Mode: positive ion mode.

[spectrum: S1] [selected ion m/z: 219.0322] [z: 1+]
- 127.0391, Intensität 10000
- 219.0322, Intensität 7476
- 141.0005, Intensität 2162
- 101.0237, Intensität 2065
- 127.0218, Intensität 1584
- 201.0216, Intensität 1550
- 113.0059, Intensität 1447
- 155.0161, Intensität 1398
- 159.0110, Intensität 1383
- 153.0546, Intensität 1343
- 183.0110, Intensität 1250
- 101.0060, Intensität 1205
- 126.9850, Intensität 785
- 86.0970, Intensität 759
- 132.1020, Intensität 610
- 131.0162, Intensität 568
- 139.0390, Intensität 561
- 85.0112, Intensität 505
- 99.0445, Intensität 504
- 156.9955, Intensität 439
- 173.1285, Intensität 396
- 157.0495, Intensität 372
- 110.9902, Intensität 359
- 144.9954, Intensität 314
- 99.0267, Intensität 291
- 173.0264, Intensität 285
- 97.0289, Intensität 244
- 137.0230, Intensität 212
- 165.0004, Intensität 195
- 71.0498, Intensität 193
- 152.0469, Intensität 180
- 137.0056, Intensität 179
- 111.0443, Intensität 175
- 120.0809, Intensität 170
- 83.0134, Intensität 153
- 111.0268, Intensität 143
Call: The ion is C8H11O5S+. (p = 0.99). Eluted at 171 s.
Peak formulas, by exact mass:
- 85.0112 = C4H5S+
- 99.0445 = C5H7O2+
- 101.0060 = C4H5OS+
- 101.0237 = C4H5O3+
- 113.0059 = C5H5OS+
- 126.9850 = C5H3O2S+ (C3H8O3 lost)
- 127.0218 = C6H7OS+ (C2H4O4 lost)
- 127.0391 = C6H7O3+ (C2H4O2S lost)
- 131.0162 = C5H7O2S+ (C3H4O3 lost)
- 139.0390 = C7H7O3+ (CH4O2S lost)
- 141.0005 = C6H5O2S+ (C2H6O3 lost)
- 153.0546 = C8H9O3+ (H2O2S lost)
- 155.0161 = C7H7O2S+ (CH2O2 + H2O lost)
- 156.9955 = C6H5O3S+ (C2H6O2 lost)
- 159.0110 = C6H7O3S+ (C2H4O2 lost)
- 183.0110 = C8H7O3S+ (2 H2O lost)
- 201.0216 = C8H9O4S+ (H2O lost)
- 219.0322 = precursor

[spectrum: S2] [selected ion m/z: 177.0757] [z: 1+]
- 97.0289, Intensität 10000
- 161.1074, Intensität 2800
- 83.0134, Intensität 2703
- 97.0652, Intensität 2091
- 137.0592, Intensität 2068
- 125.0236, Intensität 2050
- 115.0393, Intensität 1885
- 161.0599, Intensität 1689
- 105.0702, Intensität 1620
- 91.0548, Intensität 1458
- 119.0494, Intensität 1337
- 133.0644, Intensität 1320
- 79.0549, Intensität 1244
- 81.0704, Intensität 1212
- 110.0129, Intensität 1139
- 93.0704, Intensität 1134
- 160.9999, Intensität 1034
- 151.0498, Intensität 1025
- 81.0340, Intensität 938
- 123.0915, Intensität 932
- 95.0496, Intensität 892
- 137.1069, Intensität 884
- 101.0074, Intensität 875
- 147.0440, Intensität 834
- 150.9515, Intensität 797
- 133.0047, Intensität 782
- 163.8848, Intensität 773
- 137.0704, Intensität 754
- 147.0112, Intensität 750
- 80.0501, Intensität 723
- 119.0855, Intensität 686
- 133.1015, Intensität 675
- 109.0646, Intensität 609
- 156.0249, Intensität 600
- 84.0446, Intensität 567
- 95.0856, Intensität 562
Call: C7H13O5+; most likely C7H12O5 as [M+H]+. No structure assigned. (p = 0.90). Eluted at 172 s.
Peak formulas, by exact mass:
- 79.0549 = C6H7+ (CH6O5 lost)
- 81.0340 = C5H5O+ (C2H8O4 lost)
- 81.0704 = C6H9+ (CH4O5 lost)
- 83.0134 = C4H3O2+ (C3H10O3 lost)
- 95.0496 = C6H7O+ (CH6O4 lost)
- 97.0289 = C5H5O2+ (C2H8O3 lost)
- 97.0652 = C6H9O+ (CH4O4 lost)
- 115.0393 = C5H7O3+ (C2H6O2 lost)
- 125.0236 = C6H5O3+ (CH8O2 lost)

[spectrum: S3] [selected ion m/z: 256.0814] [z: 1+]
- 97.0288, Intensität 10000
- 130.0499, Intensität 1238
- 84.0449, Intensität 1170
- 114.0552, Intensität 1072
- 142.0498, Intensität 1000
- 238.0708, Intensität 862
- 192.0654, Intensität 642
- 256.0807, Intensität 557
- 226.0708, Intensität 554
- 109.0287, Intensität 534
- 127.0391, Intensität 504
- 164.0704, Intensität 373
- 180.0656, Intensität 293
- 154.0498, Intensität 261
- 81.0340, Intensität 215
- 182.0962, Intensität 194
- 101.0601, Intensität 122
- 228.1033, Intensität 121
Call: The ion is C11H14NO6+. (p = 0.99). Eluted at 178 s.
Peak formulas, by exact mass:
- 84.0449 = C4H6NO+
- 97.0288 = C5H5O2+
- 109.0287 = C6H5O2+
- 114.0552 = C5H8NO2+
- 127.0391 = C6H7O3+
- 130.0499 = C5H8NO3+
- 142.0498 = C6H8NO3+
- 192.0654 = C10H10NO3+ (CH2O2 + H2O lost)
- 226.0708 = C10H12NO5+ (CH2O lost)
- 238.0708 = C11H12NO5+ (H2O lost)
- 256.0807 = precursor

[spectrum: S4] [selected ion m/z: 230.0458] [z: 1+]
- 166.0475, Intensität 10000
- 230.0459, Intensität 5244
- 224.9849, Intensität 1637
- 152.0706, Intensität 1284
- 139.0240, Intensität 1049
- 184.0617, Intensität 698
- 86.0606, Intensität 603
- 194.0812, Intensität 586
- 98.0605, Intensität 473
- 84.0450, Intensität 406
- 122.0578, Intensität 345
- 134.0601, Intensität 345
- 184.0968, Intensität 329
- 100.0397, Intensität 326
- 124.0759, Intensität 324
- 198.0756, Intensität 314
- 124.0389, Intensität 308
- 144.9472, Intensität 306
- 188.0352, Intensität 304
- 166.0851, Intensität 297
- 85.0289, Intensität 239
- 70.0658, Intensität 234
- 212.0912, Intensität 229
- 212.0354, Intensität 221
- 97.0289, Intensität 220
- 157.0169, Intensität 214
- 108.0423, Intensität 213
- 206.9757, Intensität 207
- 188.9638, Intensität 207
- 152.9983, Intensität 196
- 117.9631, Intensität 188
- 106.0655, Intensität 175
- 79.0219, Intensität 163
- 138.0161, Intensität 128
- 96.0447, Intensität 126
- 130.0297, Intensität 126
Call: C7H13NNaO4S+; most likely C7H13NO4S as [M+Na]+. No structure assigned. Likely class: Carboxylic acids and derivatives. (p = 0.94). Eluted at 181 s.
Ranked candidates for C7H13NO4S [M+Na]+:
- 0.44 N-Acetylmethionine sulfoxide, CC(=O)NC(CCS(C)=O)C(=O)O
- 0.56 something else
Peak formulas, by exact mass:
- 84.0450 = C4H6NO+
- 86.0606 = C4H8NO+
- 98.0605 = C5H8NO+
- 166.0475 = C6H9NNaO3+ (CH4OS lost)
- 230.0459 = precursor

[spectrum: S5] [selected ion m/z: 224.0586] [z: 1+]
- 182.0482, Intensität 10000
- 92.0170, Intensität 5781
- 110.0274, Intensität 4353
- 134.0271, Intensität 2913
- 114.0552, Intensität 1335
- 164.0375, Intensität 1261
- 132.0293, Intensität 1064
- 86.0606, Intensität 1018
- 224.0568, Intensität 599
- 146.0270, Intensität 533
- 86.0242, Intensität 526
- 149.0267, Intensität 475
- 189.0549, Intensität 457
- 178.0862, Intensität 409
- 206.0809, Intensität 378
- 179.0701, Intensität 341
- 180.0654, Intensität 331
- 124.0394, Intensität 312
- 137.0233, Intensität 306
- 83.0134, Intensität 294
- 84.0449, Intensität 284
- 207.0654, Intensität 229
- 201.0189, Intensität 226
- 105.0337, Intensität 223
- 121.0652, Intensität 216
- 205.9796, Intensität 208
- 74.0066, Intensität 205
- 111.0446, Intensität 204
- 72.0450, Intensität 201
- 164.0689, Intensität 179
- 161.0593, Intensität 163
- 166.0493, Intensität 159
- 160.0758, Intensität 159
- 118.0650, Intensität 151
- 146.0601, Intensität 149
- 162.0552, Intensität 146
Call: C7H14NO5S+; most likely C7H13NO5S as [M+H]+. No structure assigned. (p = 0.81). Eluted at 186 s.
Peak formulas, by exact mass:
- 86.0242 = C3H4NO2+
- 86.0606 = C4H8NO+
- 92.0170 = C2H6NOS+
- 110.0274 = C2H8NO2S+
- 114.0552 = C5H8NO2+
- 132.0293 = C4H6NO4+ (C3H8OS lost)
- 134.0271 = C4H8NO2S+ (C3H6O3 lost)
- 146.0270 = C5H8NO2S+ (C2H6O3 lost)
- 149.0267 = C5H9O3S+ (C2H5NO2 lost)
- 164.0375 = C5H10NO3S+ (C2H4O2 lost)
- 182.0482 = C5H12NO4S+ (C2H2O lost)
- 224.0568 = precursor

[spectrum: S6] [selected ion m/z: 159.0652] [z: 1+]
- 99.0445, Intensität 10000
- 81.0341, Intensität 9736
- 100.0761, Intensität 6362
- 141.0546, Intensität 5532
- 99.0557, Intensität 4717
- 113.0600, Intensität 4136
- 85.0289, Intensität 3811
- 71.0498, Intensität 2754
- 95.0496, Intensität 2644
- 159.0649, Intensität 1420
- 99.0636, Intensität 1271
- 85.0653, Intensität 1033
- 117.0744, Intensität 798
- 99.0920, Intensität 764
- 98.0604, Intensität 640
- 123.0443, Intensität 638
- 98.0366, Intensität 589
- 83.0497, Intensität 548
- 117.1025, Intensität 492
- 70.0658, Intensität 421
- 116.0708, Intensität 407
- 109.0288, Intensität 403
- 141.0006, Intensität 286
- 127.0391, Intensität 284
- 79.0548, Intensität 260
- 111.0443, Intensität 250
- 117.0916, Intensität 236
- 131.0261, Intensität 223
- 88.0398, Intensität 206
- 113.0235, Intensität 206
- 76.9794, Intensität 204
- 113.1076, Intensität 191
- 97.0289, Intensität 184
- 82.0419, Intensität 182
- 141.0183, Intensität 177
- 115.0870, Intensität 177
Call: The ion is C7H11O4+. This ion alone may not settle the call. (p = 0.96). Eluted at 187 s.
Peak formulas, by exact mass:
- 71.0498 = C4H7O+ (C3H4O3 lost)
- 81.0341 = C5H5O+ (C2H6O3 lost)
- 83.0497 = C5H7O+ (C2H4O3 lost)
- 85.0289 = C4H5O2+ (C3H6O2 lost)
- 85.0653 = C5H9O+ (C2H2O3 lost)
- 95.0496 = C6H7O+ (CH2O2 + H2O lost)
- 99.0445 = C5H7O2+ (C2H4O2 lost)
- 109.0288 = C6H5O2+ (CH6O2 lost)
- 113.0600 = C6H9O2+ (CH2O2 lost)
- 123.0443 = C7H7O2+ (2 H2O lost)
- 141.0546 = C7H9O3+ (H2O lost)
- 159.0649 = precursor

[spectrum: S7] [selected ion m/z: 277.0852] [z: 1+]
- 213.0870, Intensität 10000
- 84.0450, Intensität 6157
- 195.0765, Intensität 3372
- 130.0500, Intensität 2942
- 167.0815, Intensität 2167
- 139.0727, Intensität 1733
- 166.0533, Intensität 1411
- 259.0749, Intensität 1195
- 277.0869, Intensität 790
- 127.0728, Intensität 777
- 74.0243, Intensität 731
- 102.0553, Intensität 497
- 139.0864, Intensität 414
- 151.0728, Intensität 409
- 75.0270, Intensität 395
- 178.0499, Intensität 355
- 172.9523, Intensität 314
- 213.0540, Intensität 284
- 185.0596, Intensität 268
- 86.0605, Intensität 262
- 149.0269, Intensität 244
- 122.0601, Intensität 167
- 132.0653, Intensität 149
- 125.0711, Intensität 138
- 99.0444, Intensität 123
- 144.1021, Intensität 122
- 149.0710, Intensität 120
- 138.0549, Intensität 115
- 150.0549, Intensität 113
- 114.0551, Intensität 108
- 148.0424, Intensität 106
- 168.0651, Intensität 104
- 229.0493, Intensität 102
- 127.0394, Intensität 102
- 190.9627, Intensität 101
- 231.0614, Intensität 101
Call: The ion is C10H17N2O5S+. Likely class: Carboxylic acids and derivatives. (p = 1.00). Eluted at 212 s.
Peak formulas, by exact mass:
- 74.0243 = C2H4NO2+
- 84.0450 = C4H6NO+
- 102.0553 = C4H8NO2+
- 130.0500 = C5H8NO3+
- 139.0864 = C7H11N2O+
- 166.0533 = C5H12NO3S+
- 167.0815 = C8H11N2O2+
- 195.0765 = C9H11N2O3+ (CH6O2S lost)
- 213.0870 = C9H13N2O4+ (CH4OS lost)
- 259.0749 = C10H15N2O4S+ (H2O lost)
- 277.0869 = precursor

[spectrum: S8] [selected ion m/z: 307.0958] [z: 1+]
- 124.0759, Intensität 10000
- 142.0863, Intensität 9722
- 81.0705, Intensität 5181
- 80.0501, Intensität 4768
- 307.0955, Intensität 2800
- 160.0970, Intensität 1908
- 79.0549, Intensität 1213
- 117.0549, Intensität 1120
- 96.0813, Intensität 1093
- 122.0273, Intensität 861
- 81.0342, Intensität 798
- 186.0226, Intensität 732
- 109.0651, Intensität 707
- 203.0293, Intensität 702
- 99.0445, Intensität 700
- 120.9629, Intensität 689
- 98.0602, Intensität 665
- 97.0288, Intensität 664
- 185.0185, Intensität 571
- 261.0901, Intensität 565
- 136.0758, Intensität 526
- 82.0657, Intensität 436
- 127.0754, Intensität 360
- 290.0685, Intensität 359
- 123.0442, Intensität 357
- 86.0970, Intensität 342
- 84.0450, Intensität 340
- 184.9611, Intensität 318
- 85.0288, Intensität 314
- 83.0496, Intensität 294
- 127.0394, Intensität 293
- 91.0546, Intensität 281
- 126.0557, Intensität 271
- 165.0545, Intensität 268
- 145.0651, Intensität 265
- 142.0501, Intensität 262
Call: C11H19N2O6S+; most likely C11H18N2O6S as [M+H]+. No structure assigned. (p = 0.84). Eluted at 213 s.
Peak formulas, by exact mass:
- 79.0549 = C6H7+
- 80.0501 = C5H6N+
- 81.0342 = C5H5O+
- 81.0705 = C6H9+
- 82.0657 = C5H8N+
- 96.0813 = C6H10N+
- 97.0288 = C5H5O2+
- 98.0602 = C5H8NO+
- 99.0445 = C5H7O2+
- 109.0651 = C7H9O+
- 117.0549 = C5H9O3+
- 122.0273 = C3H8NO2S+
- 124.0759 = C7H10NO+
- 136.0758 = C8H10NO+
- 142.0863 = C7H12NO2+
- 160.0970 = C7H14NO3+
- 186.0226 = C7H8NO3S+
- 261.0901 = C10H17N2O4S+ (CH2O2 lost)
- 307.0955 = precursor

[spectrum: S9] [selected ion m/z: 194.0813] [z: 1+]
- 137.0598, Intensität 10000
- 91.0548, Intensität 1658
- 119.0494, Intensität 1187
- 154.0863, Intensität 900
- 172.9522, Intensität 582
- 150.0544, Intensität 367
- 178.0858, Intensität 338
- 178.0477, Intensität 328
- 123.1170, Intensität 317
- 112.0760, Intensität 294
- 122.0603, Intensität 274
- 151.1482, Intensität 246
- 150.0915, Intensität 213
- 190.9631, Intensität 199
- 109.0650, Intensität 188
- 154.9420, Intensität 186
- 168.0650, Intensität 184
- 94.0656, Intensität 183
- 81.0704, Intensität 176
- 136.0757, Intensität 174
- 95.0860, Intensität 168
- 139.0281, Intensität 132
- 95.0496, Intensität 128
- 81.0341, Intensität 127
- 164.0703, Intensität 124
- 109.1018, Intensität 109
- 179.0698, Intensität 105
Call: The ion is C10H12NO3+. (p = 0.99). Eluted at 213 s.
Peak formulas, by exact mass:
- 91.0548 = C7H7+
- 119.0494 = C8H7O+ (C2H5NO2 lost)
- 137.0598 = C8H9O2+ (C2H3NO lost)

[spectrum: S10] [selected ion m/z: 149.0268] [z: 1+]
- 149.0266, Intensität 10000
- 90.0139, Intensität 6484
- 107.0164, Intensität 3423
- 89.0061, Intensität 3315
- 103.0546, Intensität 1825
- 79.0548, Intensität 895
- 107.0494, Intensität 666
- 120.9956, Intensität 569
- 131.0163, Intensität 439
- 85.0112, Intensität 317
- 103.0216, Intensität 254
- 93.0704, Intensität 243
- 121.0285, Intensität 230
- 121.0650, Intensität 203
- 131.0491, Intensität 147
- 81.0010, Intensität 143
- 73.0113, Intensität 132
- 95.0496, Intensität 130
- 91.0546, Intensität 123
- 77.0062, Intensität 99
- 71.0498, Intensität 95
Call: C5H9O3S+; most likely C5H8O3S as [M+H]+. No structure assigned. (p = 0.92). Eluted at 217 s.
Peak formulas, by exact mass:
- 85.0112 = C4H5S+ (CH2O2 + H2O lost)
- 89.0061 = C3H5OS+ (C2H4O2 lost)
- 107.0164 = C3H7O2S+ (C2H2O lost)
- 120.9956 = C3H5O3S+ (C2H4 lost)
- 131.0163 = C5H7O2S+ (H2O lost)
- 149.0266 = precursor

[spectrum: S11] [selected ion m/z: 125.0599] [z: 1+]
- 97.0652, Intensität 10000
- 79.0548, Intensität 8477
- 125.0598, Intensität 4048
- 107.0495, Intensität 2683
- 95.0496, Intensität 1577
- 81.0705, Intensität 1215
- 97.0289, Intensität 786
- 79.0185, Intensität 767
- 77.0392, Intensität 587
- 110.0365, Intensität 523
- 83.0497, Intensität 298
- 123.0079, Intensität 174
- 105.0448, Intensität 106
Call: The ion is C7H9O2+. (p = 1.00). Eluted at 221 s.
Peak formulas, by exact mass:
- 77.0392 = C6H5+ (CH4O2 lost)
- 79.0185 = C5H3O+ (C2H6O lost)
- 79.0548 = C6H7+ (CH2O2 lost)
- 81.0705 = C6H9+ (CO2 lost)
- 95.0496 = C6H7O+ (CH2O lost)
- 97.0289 = C5H5O2+ (C2H4 lost)
- 97.0652 = C6H9O+ (CO lost)
- 107.0495 = C7H7O+ (H2O lost)
- 125.0598 = precursor

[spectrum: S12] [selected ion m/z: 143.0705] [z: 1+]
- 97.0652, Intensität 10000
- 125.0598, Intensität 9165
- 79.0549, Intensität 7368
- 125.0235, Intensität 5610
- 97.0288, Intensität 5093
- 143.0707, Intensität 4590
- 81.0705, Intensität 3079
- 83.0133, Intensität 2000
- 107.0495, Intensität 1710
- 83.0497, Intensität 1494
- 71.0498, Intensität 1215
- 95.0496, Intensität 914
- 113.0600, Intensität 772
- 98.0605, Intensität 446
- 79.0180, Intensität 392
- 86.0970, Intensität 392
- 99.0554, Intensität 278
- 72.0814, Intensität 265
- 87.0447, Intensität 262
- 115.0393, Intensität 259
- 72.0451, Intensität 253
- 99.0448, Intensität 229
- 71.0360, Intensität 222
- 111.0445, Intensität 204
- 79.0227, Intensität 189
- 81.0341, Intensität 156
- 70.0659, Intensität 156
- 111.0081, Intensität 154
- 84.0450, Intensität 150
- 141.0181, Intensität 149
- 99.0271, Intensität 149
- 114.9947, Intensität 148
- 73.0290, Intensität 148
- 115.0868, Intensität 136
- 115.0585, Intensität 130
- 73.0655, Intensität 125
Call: The ion is C7H11O3+. (p = 1.00). Eluted at 221 s.
Peak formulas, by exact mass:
- 71.0498 = C4H7O+ (C3H4O2 lost)
- 79.0549 = C6H7+ (CH2O2 + H2O lost)
- 81.0705 = C6H9+ (CH2O3 lost)
- 83.0133 = C4H3O2+ (C3H8O lost)
- 83.0497 = C5H7O+ (C2H4O2 lost)
- 95.0496 = C6H7O+ (CH4O2 lost)
- 97.0288 = C5H5O2+ (C2H6O lost)
- 97.0652 = C6H9O+ (CH2O2 lost)
- 107.0495 = C7H7O+ (2 H2O lost)
- 113.0600 = C6H9O2+ (CH2O lost)
- 125.0598 = C7H9O2+ (H2O lost)
- 143.0707 = precursor

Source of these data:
Species named by the depositors: Streptomyces
Acquired on: Q Exactive
Genotype: wild type
Extract: methanol
Title: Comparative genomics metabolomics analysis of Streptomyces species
